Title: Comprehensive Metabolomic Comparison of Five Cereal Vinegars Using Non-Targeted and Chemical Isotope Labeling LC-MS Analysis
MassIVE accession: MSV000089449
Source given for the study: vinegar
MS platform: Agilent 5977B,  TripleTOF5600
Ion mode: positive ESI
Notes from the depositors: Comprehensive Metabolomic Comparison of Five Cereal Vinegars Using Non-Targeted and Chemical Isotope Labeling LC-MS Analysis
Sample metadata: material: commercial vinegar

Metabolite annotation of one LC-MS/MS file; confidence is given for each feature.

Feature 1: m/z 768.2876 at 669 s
{"mzs": [145.0277, 177.0541, 195.0651, 309.0966, 405.1126, 441.1359, 537.1658, 573.1824, 750.2602, 768.2952], "intensities": [10, 70, 4, 100, 6, 24, 2, 5, 3, 6], "annotation": ["C9H5O2+", "C10H9O3+", "", "C15H17O7+", "C27H17O4+", "", "", "C25H33O15+", "", "C32H50NO20+ (precursor)"]}
Composition C32H50NO20+; not identified further. Class: Cinnamic acids and derivatives.

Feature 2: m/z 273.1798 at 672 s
{"mzs": [69.0713, 72.0825, 86.0976, 128.1066, 156.0656, 157.0740, 158.0824, 159.0910, 171.0913, 185.1060, 188.0693, 215.0825, 229.0956, 230.1062], "intensities": [15, 16, 99, 54, 27, 29, 54, 100, 31, 47, 51, 15, 69, 39], "annotation": ["", "", "C5H12N+", "C7H14NO+", "C7H10NO3+", "", "C7H12NO3+", "C10H11N2+", "C11H11N2+", "", "", "", "", ""]}
Likely formula C13H24N2O4 ([M+H]+, ion C13H25N2O4+). Class: Carboxylic acids and derivatives.

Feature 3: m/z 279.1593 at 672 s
{"mzs": [65.0412, 93.0344, 111.0464, 121.0290, 149.0239, 169.0751, 201.0438, 205.0759, 219.0915, 220.0991, 232.0995, 233.1078, 261.0968, 279.1612], "intensities": [5, 3, 3, 10, 100, 10, 15, 3, 3, 3, 5, 8, 3, 3], "annotation": ["", "", "", "C7H5O2+", "C8H5O3+", "", "", "", "", "", "", "", "", "C16H23O4+ (precursor)"]}
Likely formula C16H22O4 ([M+H]+, ion C16H23O4+). Class: Benzene and substituted derivatives.
Possible structures for C16H22O4 [M+H]+ (probability): 0.46 Octyl hydrogen phthalate, CCCCCCCCOC(=O)c1ccccc1C(=O)O; 0.07 Dibutyl phthalate, CCCCOC(=O)c1ccccc1C(=O)OCCCC; 0.06 2-(2-methylheptoxycarbonyl)benzoic acid, CCCCCC(C)COC(=O)c1ccccc1C(=O)O; 0.03 Diisobutyl phthalate, CC(C)COC(=O)c1ccccc1C(=O)OCC(C)C; 0.38 something else

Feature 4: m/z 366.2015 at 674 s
{"mzs": [60.0484, 69.0739, 86.0976, 120.0807, 140.0732, 166.0863, 173.1288, 201.1237, 207.1114, 235.1140, 253.1199, 253.1511, 320.1735, 366.2041], "intensities": [12, 8, 81, 63, 11, 77, 36, 33, 46, 7, 100, 31, 11, 8], "annotation": ["", "", "C5H12N+", "C8H10N+", "", "C9H12NO2+", "C8H17N2O2+", "C9H17N2O3+", "", "", "C12H17N2O4+", "", "C17H24N2O4+•", "C18H28N3O5+ (precursor)"]}
Likely formula C18H27N3O5 ([M+H]+, ion C18H28N3O5+). Class: Polypeptides.
Possible structures for C18H27N3O5 [M+H]+ (probability): 0.50 Ile-Ser-Phe, CCC(C)C(N)C(=O)NC(CO)C(=O)NC(Cc1ccccc1)C(=O)O; 0.12 Leu-Ser-Phe, CC(C)CC(N)C(=O)NC(CO)C(=O)NC(Cc1ccccc1)C(=O)O; 0.38 something else

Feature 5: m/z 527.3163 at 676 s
{"mzs": [75.0571, 86.0958, 141.0655, 152.0365, 158.0903, 169.0592, 186.0858, 229.1569, 254.1499, 271.1769, 299.1705, 384.2550, 395.2205, 412.2544], "intensities": [9, 5, 5, 14, 5, 30, 96, 9, 7, 11, 100, 11, 6, 55], "annotation": ["", "C5H12N+", "C6H9N2O2+", "", "", "", "", "", "C12H20N3O3+", "C12H23N4O3+", "C13H23N4O4+", "C22H32N4O2+•", "", "C19H34N5O5+"]}
Likely formula C24H42N6O7 ([M+H]+, ion C24H43N6O7+).

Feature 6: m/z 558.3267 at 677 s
{"mzs": [70.0667, 116.0712, 120.0833, 197.1286, 199.1808, 213.1198, 219.1475, 231.0899, 247.1355, 247.1472, 312.1937, 346.1968, 425.1958, 540.2156], "intensities": [12, 9, 7, 4, 3, 100, 16, 3, 6, 9, 6, 5, 4, 6], "annotation": ["", "C5H10NO2+", "", "", "", "C5H17N4O5+", "", "", "", "C19H19+", "", "C15H28N3O6+", "", ""]}
Likely formula C29H43N5O6 ([M+H]+, ion C29H44N5O6+). Class: Polypeptides.
Possible structures for C29H43N5O6 [M+H]+ (probability): 0.16 CC(C)C(NC(=O)C(N)Cc1ccccc1)C(=O)NC(C(=O)N1CCCC1C(=O)N1CCCC1C(=O)O)C(C)C (in silico); 0.84 something else

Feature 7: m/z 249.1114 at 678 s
{"mzs": [115.0529, 116.0615, 127.0536, 128.0615, 129.0700, 131.0840, 141.0701, 144.0543, 157.0640, 159.0805, 187.0727, 203.0708, 204.0765, 249.1129], "intensities": [66, 27, 33, 100, 71, 29, 96, 41, 46, 55, 37, 29, 34, 75], "annotation": ["", "C9H8+•", "C10H7+", "C10H8+•", "C10H9+", "", "C11H9+", "", "C11H9O+ loss of C3H8O3", "C11H11O+ loss of C3H6O3", "", "C12H11O3+ loss of C2H6O", "", "C14H17O4+ (precursor)"]}
Composition C14H17O4+; not identified further.

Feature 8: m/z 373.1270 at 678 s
{"mzs": [115.0524, 137.0595, 160.0517, 173.0602, 175.0745, 201.0549, 219.0647, 231.0645, 262.0637, 268.9938, 271.0983, 277.0889, 279.1080, 325.1030], "intensities": [11, 45, 42, 12, 100, 44, 58, 15, 9, 14, 8, 8, 8, 13], "annotation": ["", "C8H9O2+", "C10H8O2+•", "C11H9O2+", "C11H11O2+", "C12H9O3+", "C12H11O4+", "C13H11O4+", "", "", "C16H15O4+", "", "", ""]}
Likely formula C20H20O7 ([M+H]+, ion C20H21O7+).

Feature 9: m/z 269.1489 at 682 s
{"mzs": [56.0531, 69.0724, 70.0670, 88.0399, 97.0652, 98.0970, 139.0872, 144.1021, 166.1251, 167.0827, 223.1426, 269.1506], "intensities": [2, 2, 53, 5, 3, 9, 100, 82, 2, 31, 21, 17], "annotation": ["", "", "", "C3H6NO2+", "", "C6H12N+", "C7H11N2O+", "C7H14NO2+", "", "C8H11N2O2+", "", "C13H21N2O4+ (precursor)"]}
Likely formula C13H20N2O4 ([M+H]+, ion C13H21N2O4+). Class: Carboxylic acids and derivatives.

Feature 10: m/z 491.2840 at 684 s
{"mzs": [72.0813, 86.0969, 116.0689, 136.0758, 215.1361, 227.0380, 229.1554, 235.1445, 249.1590, 263.1363, 273.0410, 277.1542, 331.2044, 376.2248], "intensities": [12, 23, 18, 65, 35, 17, 6, 28, 85, 29, 9, 100, 9, 46], "annotation": ["C4H10N+", "C5H12N+", "", "C8H10NO+", "", "", "C11H21N2O3+", "C13H19N2O2+", "C14H21N2O2+", "C9H19N4O5+", "", "C15H21N2O3+", "", "C20H30N3O4+"]}
Likely formula C25H38N4O6 ([M+H]+, ion C25H39N4O6+).
Possible structures for C25H38N4O6 [M+H]+ (probability): 0.06 CC(C)CC(N)C(=O)NC(Cc1ccc(O)cc1)C(=O)NC(C(=O)N1CCCC1C(=O)O)C(C)C (in silico); 0.03 CC(C)CC(NC(=O)C(N)Cc1ccc(O)cc1)C(=O)NC(C(=O)N1CCCC1C(=O)O)C(C)C (in silico); 0.03 CCC(C)C(N)C(=O)NC(Cc1ccc(O)cc1)C(=O)NC(C(=O)N1CCCC1C(=O)O)C(C)C (in silico); 0.88 something else

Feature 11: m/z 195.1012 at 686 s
{"mzs": [65.0422, 67.0553, 77.0393, 79.0560, 91.0541, 93.0678, 105.0699, 107.0846, 115.0551, 121.1012, 135.0807, 149.0954, 153.0892, 177.0884], "intensities": [38, 26, 46, 49, 100, 20, 43, 27, 18, 27, 62, 43, 19, 73], "annotation": ["", "C5H7+", "C6H5+", "", "C7H7+", "", "C8H9+ loss of C3H6O3", "C8H11+ loss of C3H4O3", "C9H7+ loss of C2H8O3", "C9H13+ loss of C2H2O3", "C9H11O+ loss of C2H4O2", "C10H13O+ loss of CH2O2", "", ""]}
Likely formula C11H14O3 ([M+H]+, ion C11H15O3+).

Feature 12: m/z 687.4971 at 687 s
{"mzs": [72.0830, 86.0988, 185.1640, 209.0956, 213.1604, 217.1393, 231.1734, 326.2334, 344.2542, 367.2386, 669.2505, 687.5072], "intensities": [3, 15, 74, 2, 98, 3, 13, 2, 100, 2, 3, 4], "annotation": ["", "", "C10H21N2O+", "", "C11H21N2O2+", "", "C16H23O+", "", "C17H34N3O4+", "", "", "C34H67N6O8+ (precursor)"]}
Composition C34H67N6O8+; not identified further. Class: Polypeptides.

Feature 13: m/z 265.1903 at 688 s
{"mzs": [70.0685, 93.0578, 109.0770, 110.0847, 122.0854, 135.0919, 136.1022, 149.1069, 150.1175, 151.1231, 163.1227, 191.1519, 247.1850, 265.1913], "intensities": [2, 2, 5, 5, 2, 3, 2, 10, 5, 70, 4, 3, 2, 100], "annotation": ["", "", "C6H9N2+", "", "", "C8H11N2+", "", "C9H13N2+", "", "C9H15N2+", "C10H15N2+", "", "", "C15H25N2O2+ (precursor)"]}
Composition C15H25N2O2+; not identified further. Class: Carboxylic acids and derivatives.

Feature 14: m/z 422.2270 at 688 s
{"mzs": [72.0829, 84.0817, 120.0795, 130.0860, 150.0566, 166.0787, 229.1545, 257.1498, 265.1443, 295.0714, 309.1112, 404.1298, 404.2282, 422.2251], "intensities": [8, 12, 6, 100, 3, 4, 36, 13, 5, 3, 4, 3, 3, 14], "annotation": ["", "C5H10N+", "", "C6H12NO2+", "", "", "C11H21N2O3+", "C12H21N2O4+", "C15H21O4+", "", "", "", "", "C21H32N3O6+ (precursor)"]}
Likely formula C21H31N3O6 ([M+H]+, ion C21H32N3O6+).

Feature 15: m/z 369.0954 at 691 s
{"mzs": [193.0698, 194.0752, 205.0614, 222.0673, 234.0617, 235.0737, 237.0924, 263.0713, 265.0860, 281.1271, 291.0728, 297.1128, 323.0930, 351.2121], "intensities": [21, 46, 20, 57, 16, 20, 95, 46, 100, 30, 25, 38, 45, 19], "annotation": ["", "", "", "C15H10O2+•", "", "", "C16H13O2+", "C17H11O3+", "C17H13O3+", "", "", "C18H17O4+ loss of C2O3", "C19H15O5+ loss of CH2O2", ""]}
Composition C20H17O7+; not identified further.

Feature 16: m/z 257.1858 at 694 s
{"mzs": [70.0675, 86.0970, 116.0699, 144.1014, 158.1169], "intensities": [88, 21, 4, 100, 4], "annotation": ["", "C5H12N+", "", "C7H14NO2+", ""]}
Likely formula C13H24N2O3 ([M+H]+, ion C13H25N2O3+). Class: Carboxylic acids and derivatives.
Possible structures for C13H24N2O3 [M+H]+ (probability): 0.45 CCOC(=O)C1CCCN1C(=O)C(N)C(C)CC; 0.55 something else

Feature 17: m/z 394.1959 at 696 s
{"mzs": [69.0722, 76.0398, 98.0974, 120.0801, 136.0756, 144.1014, 166.0862, 177.1014, 201.1205, 229.1208, 235.1056, 235.1464, 263.1465, 376.1354], "intensities": [6, 5, 13, 12, 16, 100, 9, 6, 8, 17, 5, 17, 5, 8], "annotation": ["", "C2H6NO2+", "C6H12N+", "C8H10N+", "C8H10NO+", "C7H14NO2+", "C9H12NO2+", "C10H13N2O+", "", "", "", "", "", ""]}
Likely formula C19H27N3O6 ([M+H]+, ion C19H28N3O6+). Class: Polypeptides.

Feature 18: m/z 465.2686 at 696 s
{"mzs": [70.0672, 116.0693, 120.0800, 126.0568, 144.1020, 195.1150, 213.1236, 249.1590, 253.1553, 269.1000, 300.1486, 310.1766, 447.2314, 465.2722], "intensities": [19, 7, 9, 12, 14, 17, 76, 7, 7, 8, 17, 100, 7, 37], "annotation": ["", "", "C8H10N+", "", "C7H14NO2+", "", "C10H17N2O3+", "C14H21N2O2+", "C13H21N2O3+", "", "C17H20N2O3+•", "C15H24N3O4+", "", "C23H37N4O6+ (precursor)"]}
Likely formula C23H36N4O6 ([M+H]+, ion C23H37N4O6+). Class: Polypeptides.

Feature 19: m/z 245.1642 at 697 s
{"mzs": [70.0664, 77.0404, 104.0514, 115.0560, 117.0578, 118.0663, 120.0811, 130.0664, 132.0453, 132.0824, 140.0512, 142.0656, 160.0763, 245.1645], "intensities": [7, 7, 7, 23, 23, 9, 10, 7, 44, 41, 14, 48, 100, 72], "annotation": ["", "", "", "", "C8H7N+•", "C8H8N+", "C8H10N+", "C9H8N+", "C8H6NO+", "", "", "C10H8N+", "C10H10NO+ loss of C5H11N", "C15H21N2O+ (precursor)"]}
Likely formula C15H20N2O ([M+H]+, ion C15H21N2O+).
Possible structures for C15H20N2O [M+H]+ (probability): 0.08 2'-(2-methylpropyl)spiro[1H-indole-3,3'-pyrrolidine]-2-one, CC(C)CC1NCCC12C(=O)Nc1ccccc12 (in silico); 0.06 2'-tert-butylspiro[1H-indole-3,3'-pyrrolidine]-2-one, CC(C)(C)C1NCCC12C(=O)Nc1ccccc12; 0.86 something else

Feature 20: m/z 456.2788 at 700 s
{"mzs": [86.0976, 116.0713, 138.0883, 141.1036, 155.1183, 183.1102, 200.0915, 200.1400, 227.1065, 228.1338, 229.1550, 282.1687, 341.2031, 341.2195], "intensities": [29, 8, 8, 15, 20, 25, 7, 100, 8, 62, 19, 7, 9, 43], "annotation": ["C5H12N+", "C5H10NO2+", "C3H12N3O3+", "", "C8H15N2O+", "C4H15N4O4+", "C9H14NO4+", "C9H18N3O2+", "C15H15O2+", "C10H18N3O3+", "C11H21N2O3+", "", "", "C16H29N4O4+"]}
Likely formula C21H37N5O6 ([M+H]+, ion C21H38N5O6+).

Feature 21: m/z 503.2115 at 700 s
{"mzs": [70.0659, 84.0450, 116.0707, 120.0809, 167.0811, 195.0713, 213.0806, 241.0877, 263.1380, 264.1431, 277.1001, 360.1550, 388.1548, 485.2295], "intensities": [33, 10, 86, 100, 9, 11, 14, 18, 72, 7, 6, 17, 30, 9], "annotation": ["C4H8N+", "C4H6NO+", "C5H10NO2+", "C8H10N+", "C8H11N2O2+", "C4H11N4O5+", "", "C15H13O3+", "C14H19N2O3+", "", "C22H13+", "C18H22N3O5+", "C22H20N4O3+•", ""]}
Likely formula C24H30N4O8 ([M+H]+, ion C24H31N4O8+). Class: Polypeptides.
Possible structures (probability): 0.14 O=C(O)CCC(NC(=O)C1CCC(=O)N1)C(=O)NC(Cc1ccccc1)C(=O)N1CCCC1C(=O)O as [M+H]+ (in silico); 0.04 NC(CCC(=O)O)C(=O)NC(CCC(=O)O)C(=O)NC(Cc1ccccc1)C(=O)N1CCCC1C(=O)O as [M+H-H2O]+ (in silico); 0.82 something else

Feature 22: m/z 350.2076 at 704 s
{"mzs": [69.0721, 86.0977, 103.0548, 120.0813, 157.1331, 166.0846, 185.1275, 279.1699], "intensities": [9, 95, 2, 29, 100, 14, 19, 5], "annotation": ["", "", "", "C8H10N+", "C8H17N2O+", "", "C9H17N2O2+", "C15H23N2O3+ loss of C3H5NO"]}
Likely formula C18H27N3O4 ([M+H]+, ion C18H28N3O4+). Class: Polypeptides.
Possible structures for C18H27N3O4 [M+H]+ (probability): 0.61 Ile-Ala-Phe, CCC(C)C(N)C(=O)NC(C)C(=O)NC(Cc1ccccc1)C(=O)O; 0.06 Leu-Ala-Phe, CC(C)CC(N)C(=O)NC(C)C(=O)NC(Cc1ccccc1)C(=O)O; 0.33 something else

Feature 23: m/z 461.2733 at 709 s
{"mzs": [72.0837, 116.0727, 120.0817, 201.0598, 215.1401, 219.1517, 228.1203, 247.1422, 263.0117, 301.1779, 318.1834, 346.2030, 407.2056, 443.1916], "intensities": [19, 29, 46, 6, 32, 85, 6, 100, 6, 13, 7, 32, 8, 13], "annotation": ["", "", "C8H10N+", "", "C10H19N2O3+", "", "", "", "", "", "", "C20H28NO4+", "", ""]}
Likely formula C24H36N4O5 ([M+H]+, ion C24H37N4O5+). Class: Polypeptides.
Possible structures for C24H36N4O5 [M+H]+ (probability): 0.13 CC(C)C(NC(=O)C(N)Cc1ccccc1)C(=O)NC(C(=O)N1CCCC1C(=O)O)C(C)C (in silico); 0.03 CC(C)C(N)C(=O)NC(Cc1ccccc1)C(=O)NC(C(=O)N1CCCC1C(=O)O)C(C)C (in silico); 0.84 something else

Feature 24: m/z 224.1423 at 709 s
{"mzs": [152.0621, 153.0702, 165.0696, 167.0728, 180.0805, 181.0891, 193.0883, 194.0997, 196.1114, 207.1066, 208.0313, 208.1140, 222.1267, 224.1439], "intensities": [5, 4, 3, 7, 9, 15, 3, 5, 7, 4, 5, 10, 6, 100], "annotation": ["C12H8+•", "C12H9+ loss of C4H9N", "C13H9+ loss of C3H9N", "C12H9N+•", "C13H10N+ loss of C3H8", "C13H11N+•", "", "", "C14H14N+ loss of C2H4", "", "", "", "", "C16H18N+ (precursor)"]}
Likely formula C16H17N ([M+H]+, ion C16H18N+).

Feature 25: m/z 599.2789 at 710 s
{"mzs": [70.0674, 129.0688, 195.0782, 212.0991, 217.1314, 240.0970, 245.1273, 263.1339, 292.1279, 337.1486, 360.1894, 456.2241, 484.2128, 599.2802], "intensities": [18, 7, 7, 7, 100, 21, 42, 13, 7, 44, 59, 43, 66, 43], "annotation": ["", "", "", "", "", "C10H14N3O4+", "", "C9H19N4O5+", "", "", "", "C23H30N5O5+", "", "C29H39N6O8+ (precursor)"]}
Likely formula C29H38N6O8 ([M+H]+, ion C29H39N6O8+). Class: Polypeptides.
Possible structures for C29H38N6O8 [M+H]+ (probability): 0.18 NC(=O)CCC(NC(=O)C1CCC(=O)N1)C(=O)N1CCCC1C(=O)NC(Cc1ccccc1)C(=O)N1CCCC1C(=O)O (in silico); 0.82 something else

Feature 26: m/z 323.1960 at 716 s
{"mzs": [55.0232, 69.0699, 74.0255, 86.0971, 96.0447, 97.0648, 132.1012, 140.1060, 154.0728, 226.1017, 260.0945, 277.1911, 305.1430, 323.1953], "intensities": [3, 6, 4, 17, 37, 3, 6, 8, 3, 3, 4, 8, 7, 100], "annotation": ["", "C5H9+", "", "C5H12N+", "C5H6NO+", "C6H9O+", "C6H14NO2+", "C8H14NO+", "", "", "", "C16H25N2O2+ loss of CH2O2", "", "C17H27N2O4+ (precursor)"]}
Composition C17H27N2O4+; not identified further. Class: Carboxylic acids and derivatives.

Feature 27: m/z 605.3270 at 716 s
{"mzs": [70.0673, 72.0823, 169.0941, 186.1249, 197.0912, 214.1190, 278.2480, 279.1331, 282.1805, 327.2045, 379.2364, 392.2135, 561.2459, 605.3303], "intensities": [11, 6, 6, 5, 7, 33, 3, 100, 6, 7, 4, 18, 4, 34], "annotation": ["", "", "", "", "C9H13N2O3+", "C9H16N3O3+", "", "C14H19N2O4+", "C14H24N3O3+", "", "", "C15H30N5O7+", "", "C29H45N6O8+ (precursor)"]}
Likely formula C29H44N6O8 ([M+H]+, ion C29H45N6O8+). Class: Polypeptides.

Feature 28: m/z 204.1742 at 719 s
{"mzs": [143.0738, 144.0803, 145.0874, 146.0990, 156.0797, 157.0888, 158.0971, 161.1206, 172.1117, 173.1194, 174.1285, 188.1431, 189.1514, 204.1748], "intensities": [5, 6, 4, 5, 6, 3, 5, 8, 53, 17, 15, 100, 34, 70], "annotation": ["", "", "", "", "", "", "", "", "", "", "C12H16N+ loss of C2H6", "C13H18N+ loss of CH4", "C13H19N+•", "C14H22N+ (precursor)"]}
Composition C14H22N+; not identified further.

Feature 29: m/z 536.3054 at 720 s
{"mzs": [72.0825, 86.0978, 120.0802, 147.0634, 177.1002, 205.0979, 213.1227, 233.1512, 281.0532, 304.1646, 389.2552, 417.2514, 518.2925, 536.3052], "intensities": [33, 26, 21, 12, 15, 46, 13, 30, 32, 100, 42, 50, 12, 67], "annotation": ["", "", "C8H10N+", "", "", "C11H13N2O2+", "C10H17N2O3+", "C10H21N2O4+", "", "C16H22N3O3+", "", "C22H33N4O4+", "", "C26H42N5O7+ (precursor)"]}
Likely formula C26H41N5O7 ([M+H]+, ion C26H42N5O7+).

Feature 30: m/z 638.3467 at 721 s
{"mzs": [86.0978, 226.1151, 227.1020, 242.1519, 244.1269, 254.1465, 282.1447, 357.2042, 365.1659, 367.2341, 395.1902, 395.2273, 412.2497, 523.2875], "intensities": [36, 18, 20, 20, 11, 11, 5, 6, 4, 83, 5, 89, 18, 100], "annotation": ["", "C5H16N5O5+", "C10H15N2O4+", "", "C5H18N5O6+", "C7H20N5O5+", "", "", "", "", "", "", "", ""]}
Likely formula C29H47N7O9 ([M+H]+, ion C29H48N7O9+). Class: Polypeptides.
